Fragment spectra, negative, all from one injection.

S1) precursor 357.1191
strong (>30%): 151.0766 [C9H11O2-] 195.0663 [C10H11O4- loss of C6H10O5]
medium (5-30%): 122.0375 [C7H6O2-•] 149.0607 [C9H9O2-] 177.0558 [C10H9O3- loss of C6H12O6] 196.0695 357.1214 [precursor]
weak (<5%): 136.0166 152.0799
ID: Likely formula C16H22O9 ([M-H]-, ion C16H21O9-). Class: Organooxygen compounds. Energy setting: 27.5.

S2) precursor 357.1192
strong (>30%): 108.0217 [C6H4O2-•] 109.0298 [C6H5O2-] 135.0453 [C8H7O2-] 150.0687 [C9H10O2-•] 152.0116 [C7H4O4-•] 169.0143 [C7H5O5- loss of C9H16O4]
medium (5-30%): 59.0138 [C2H3O2-] 71.0139 [C3H3O2-] 85.0294 [C4H5O2-] 125.0244 [C6H5O3-] 153.0195 [C7H5O4-]
ID: Likely formula C16H22O9 ([M-H]-, ion C16H21O9-). Energy setting: 27.5.

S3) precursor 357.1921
strong (>30%): 59.0138 [C2H3O2-]
medium (5-30%): 71.0139 [C3H3O2-]
weak (<5%): 101.0245 [C4H5O3-]
ID: Likely formula C18H30O7 ([M-H]-, ion C18H29O7-). Energy setting: 27.5.

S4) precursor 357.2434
strong (>30%): 122.0374 [C7H6O2-•] 339.2326 [C23H31O2- loss of H2O] 357.2432 [precursor]
medium (5-30%): 135.0452 [C8H7O2-] 136.0166 [C7H4O3-•] 313.2172 [C21H29O2- loss of C2H4O] 340.2358
weak (<5%): 108.0218 [C6H4O2-•] 124.0165 [C6H4O3-•] 149.0608 [C9H9O2-] 177.0920 [C11H13O2- loss of C12H20O] 191.1077 [C12H15O2- loss of C11H18O] 205.1238 [C13H17O2- loss of C10H16O] 219.1393 [C14H19O2- loss of C9H14O] 263.1657 [C16H23O3- loss of C7H10] 275.2000 287.2004 311.2013 [C21H27O2- loss of C2H6O] 314.2214 327.2331 [C22H31O2- loss of CH2O] 329.2486 [C22H33O2- loss of CO]
ID: Likely formula C23H34O3 ([M-H]-, ion C23H33O3-). Energy setting: 27.5.

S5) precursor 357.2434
strong (>30%): 357.2432 [precursor]
medium (5-30%): 122.0374 [C7H6O2-•] 135.0453 [C8H7O2-] 136.0166 [C7H4O3-•] 339.2320
weak (<5%): 57.0344 [C3H5O-] 108.0218 [C6H4O2-•] 113.0973 [C7H13O-] 123.0453 [C7H7O2-] 124.0167 149.0607 [C9H9O2-] 231.1393 [C15H19O2- loss of C8H14O] 235.1337 [C14H19O3- loss of C9H14] 243.1395 [C16H19O2- loss of C7H14O] 259.1709 [C17H23O2- loss of C6H10O] 263.1654 [C16H23O3- loss of C7H10] 299.2025 [C20H27O2- loss of C3H6O]
ID: Likely formula C23H34O3 ([M-H]-, ion C23H33O3-). Energy setting: 27.5.

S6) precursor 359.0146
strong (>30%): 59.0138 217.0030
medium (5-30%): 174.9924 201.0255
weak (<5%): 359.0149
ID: No confident match or formula. Energy setting: 27.5.

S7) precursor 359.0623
strong (>30%): 117.0195 [C4H5O4-] 124.0406 125.0246 [C6H5O3-] 138.0324 [C7H6O3-•] 153.0195 [C7H5O4-] 153.0557 [C8H9O3-] 207.0511 [C7H11O7- loss of C7H4O4] 257.0780
medium (5-30%): 59.0139 [C2H3O2-] 71.0139 [C3H3O2-] 83.0140 [C4H3O2-] 89.0246 [C3H5O3-] 107.0141 109.0294 [C6H5O2-] 123.0090 135.0456 [C8H7O2-] 151.0039 169.0144 [C7H5O5- loss of C7H10O6] 182.0226 [C8H6O5-•] 197.0458 [C9H9O5- loss of C5H6O6] 241.0356 [C10H9O7- loss of C4H6O4] 315.0725 [C13H15O9- loss of CO2] 359.0611 [precursor]
weak (<5%): 57.0346 [C3H5O-] 101.0248 [C4H5O3-] 149.0247 [C8H5O3-] 154.0228 166.9987 177.0195 [C9H5O4- loss of C5H10O7] 178.9995
ID: Likely formula C14H16O11 ([M-H]-, ion C14H15O11-). Energy setting: 27.5.

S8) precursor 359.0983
strong (>30%): 138.0323 [C7H6O3-•] 153.0558 [C8H9O3-]
medium (5-30%): 154.0589 197.0457 [C9H9O5- loss of C6H10O5] 359.0983 [precursor]
ID: Likely formula C15H20O10 ([M-H]-, ion C15H19O10-). Energy setting: 27.5.

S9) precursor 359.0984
strong (>30%): 123.0089 138.0323 [C7H6O3-•] 182.0222 [C8H6O5-•] 197.0455 [C9H9O5- loss of C6H10O5]
medium (5-30%): 153.0558 [C8H9O3-] 166.9987 198.0486
ID: Likely formula C15H20O10 ([M-H]-, ion C15H19O10-). Class: Tannins. Energy setting: 27.5.

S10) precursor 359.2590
strong (>30%): 122.0374 [C7H6O2-•] 275.2014 [C18H27O2- loss of C5H8O] 359.2590 [precursor]
medium (5-30%): 135.0453 [C8H7O2-] 136.0166 [C7H4O3-•] 287.2016 [C19H27O2- loss of C4H8O] 301.2171 [C20H29O2- loss of C3H6O] 341.2484 [C23H33O2- loss of H2O]
weak (<5%): 108.0216 124.0172 149.0606 [C9H9O2-] 177.0919 [C11H13O2- loss of C12H22O] 191.1078 [C12H15O2- loss of C11H20O] 205.1233 [C13H17O2- loss of C10H18O] 219.1391 [C14H19O2- loss of C9H16O] 247.1708 [C16H23O2- loss of C7H12O] 259.1700 [C17H23O2- loss of C6H12O] 274.1937 276.2052 302.2214 303.1978 [C19H27O3- loss of C4H8] 342.2507
ID: The ion is C23H35O3-. Energy setting: 27.5.

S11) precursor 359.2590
strong (>30%): 359.2588 [precursor]
medium (5-30%): 122.0374 [C7H6O2-•] 135.0452 [C8H7O2-]
weak (<5%): 108.0216 [C6H4O2-•] 124.0167 136.0166 [C7H4O3-•] 149.0606 [C9H9O2-] 177.0916 [C11H13O2- loss of C12H22O] 191.1083 [C12H15O2- loss of C11H20O] 205.1232 [C13H17O2- loss of C10H18O] 219.1388 [C14H19O2- loss of C9H16O] 247.1696 275.2018 [C18H27O2- loss of C5H8O] 277.2165
ID: The ion is C23H35O3-. Energy setting: 27.5.

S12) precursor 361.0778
strong (>30%): 125.0245 [C6H5O3-] 169.0141 [C7H5O5- loss of C7H12O6]
medium (5-30%): 59.0138 [C2H3O2-] 96.9696 107.0138 191.0558 [C7H11O6- loss of C7H6O5] 211.0245 [C9H7O6- loss of C5H10O5] 271.0455 [C11H11O8- loss of C3H6O3] 361.0746 [precursor]
weak (<5%): 69.8869 71.0138 [C3H3O2-] 123.0086 170.0174 241.0357 [C10H9O7- loss of C4H8O4]
ID: Likely formula C14H18O11 ([M-H]-, ion C14H17O11-). Energy setting: 27.5.
Chance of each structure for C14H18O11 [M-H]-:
0.23 7-O-galloyl-sedoheptulose, O=C(OCC(O)C(O)C(O)C(O)C(=O)CO)c1cc(O)c(O)c(O)c1
0.11 O=C(OCC1OC(O)(CO)C(O)C(O)C1O)c1cc(O)c(O)c(O)c1
0.66 not listed

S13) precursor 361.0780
strong (>30%): 125.0245 [C6H5O3-] 169.0143 [C7H5O5- loss of C7H12O6] 191.0559 [C7H11O6- loss of C7H6O5]
medium (5-30%): 59.0138 [C2H3O2-] 71.0138 [C3H3O2-] 85.0295 [C4H5O2-] 89.0243 [C3H5O3-] 101.0243 [C4H5O3-] 107.0144 119.0502 [C8H7O-] 153.0558 [C8H9O3-] 163.0402 [C9H7O3- loss of C5H10O8] 170.0164 180.0924 271.0444 361.0802 [precursor]
weak (<5%): 56.0057 69.0344 [C4H5O-] 168.0380 196.9637
ID: The ion is C14H17O11-. Energy setting: 27.5.

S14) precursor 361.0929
strong (>30%): 237.0920 [C16H13O2- loss of C2H4O6] 253.0869 [C16H13O3- loss of C2H4O5] 315.0873 [C17H15O6- loss of CH2O2] 343.0821 [C18H15O7- loss of H2O] 361.0927 [precursor]
medium (5-30%): 72.9931 [C2HO3-] 193.0661 [C14H9O- loss of C4H8O7] 207.0816 [C15H11O- loss of C3H6O7] 219.0814 [C16H11O- loss of C2H6O7] 225.0918 [C15H13O2- loss of C3H4O6] 235.0761 [C16H11O2- loss of C2H6O6] 263.0713 [C17H11O3- loss of CH6O5] 269.0814 281.0819 [C17H13O4- loss of CH4O4] 297.0772 [C17H13O5- loss of CH2O2 + H2O] 299.0926 [C17H15O5- loss of CH2O3] 316.0909 325.0714 [C18H13O6- loss of 2 H2O] 344.0860
weak (<5%): 181.0659 [C13H9O- loss of C5H8O7] 211.0763 [C14H11O2- loss of C4H6O6] 220.0852 223.0758 237.0548 238.0953 241.0870 [C15H13O3- loss of C3H4O5] 254.0898
ID: The ion is C18H17O8-. Energy setting: 27.5.

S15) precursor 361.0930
strong (>30%): 237.0919 [C16H13O2- loss of C2H4O6] 253.0869 [C16H13O3- loss of C2H4O5] 315.0876 [C17H15O6- loss of CH2O2] 343.0821 [C18H15O7- loss of H2O] 361.0930 [precursor]
medium (5-30%): 72.9931 [C2HO3-] 135.0453 [C8H7O2-] 180.0789 [C10H12O3-•] 193.0663 [C14H9O- loss of C4H8O7] 207.0812 [C15H11O- loss of C3H6O7] 219.0816 [C16H11O- loss of C2H6O7] 225.0920 [C15H13O2- loss of C3H4O6] 235.0761 [C16H11O2- loss of C2H6O6] 263.0706 269.0817 [C16H13O4- loss of C2H4O4] 281.0817 [C17H13O4- loss of CH4O4] 297.0774 [C17H13O5- loss of CH2O2 + H2O] 299.0916 316.0916 325.0703 331.1542 344.0854
weak (<5%): 69.9772 93.0346 [C6H5O-] 120.9965 179.0713 [C10H11O3- loss of C8H6O5] 181.0658 [C13H9O- loss of C5H8O7] 192.0793 211.0759 [C14H11O2- loss of C4H6O6] 223.0761 [C15H11O2- loss of C3H6O6] 238.0961 254.0916 255.0666 [C15H11O4- loss of C3H6O4] 282.0857 328.1306 343.1554
ID: The ion is C18H17O8-. Energy setting: 27.5.

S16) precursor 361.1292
strong (>30%): 125.0245 [C6H5O3-] 140.0116 [C6H4O4-•] 168.0064 [C7H4O5-•] 169.0142 [C7H5O5- loss of C12H16O2] 361.1290 [precursor]
medium (5-30%): 97.0658 [C6H9O-] 111.0088 [C5H3O3-] 112.0530 123.0092 124.0167 127.0037 [C5H3O4-] 136.9880 139.0038 151.0032 170.0176 193.0140 [C9H5O5- loss of C10H16O2] 209.1182 [C12H17O3- loss of C7H4O4] 264.0639 [C13H12O6-•]
weak (<5%): 220.0737
ID: Likely formula C19H22O7 ([M-H]-, ion C19H21O7-). Class: Benzene and substituted derivatives. Energy setting: 27.5.

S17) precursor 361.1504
strong (>30%): 155.1078 [C9H15O2-] 199.0976 [C10H15O4- loss of C6H10O5]
medium (5-30%): 59.0137 [C2H3O2-] 137.0973 [C9H13O-] 156.1113 200.1012 241.1084 [C12H17O5- loss of C4H8O4]
ID: The ion is C16H25O9-. Energy setting: 27.5.

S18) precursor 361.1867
strong (>30%): 361.1870 [precursor]
medium (5-30%): 59.0138 [C2H3O2-] 71.0138 [C3H3O2-] 85.0294 [C4H5O2-] 89.0246 [C3H5O3-] 101.0244 [C4H5O3-] 199.1340 [C11H19O3- loss of C6H10O5]
weak (<5%): 55.0188 [C3H3O-] 57.0345 [C3H5O-] 72.9930 [C2HO3-] 73.0295 [C3H5O2-] 83.0139 [C4H3O2-] 87.0087 [C3H3O3-] 95.0139 [C5H3O2-] 99.0088 [C4H3O3-] 113.0247 [C5H5O3-] 119.0350 [C4H7O4-] 125.0245 [C6H5O3-] 165.0564 [C9H9O3- loss of C8H20O5] 181.1232 [C11H17O2- loss of C6H12O6] 209.1203 343.1764 [C17H27O7- loss of H2O]
ID: Likely formula C17H30O8 ([M-H]-, ion C17H29O8-). Energy setting: 27.5.

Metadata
Species named by the depositors: Toxicodendron succedaneum
Acquired on: Q Exactive
Data set: Reference metabolome of Toxicodendron succedaneum, several tissues, redundant spectra removed
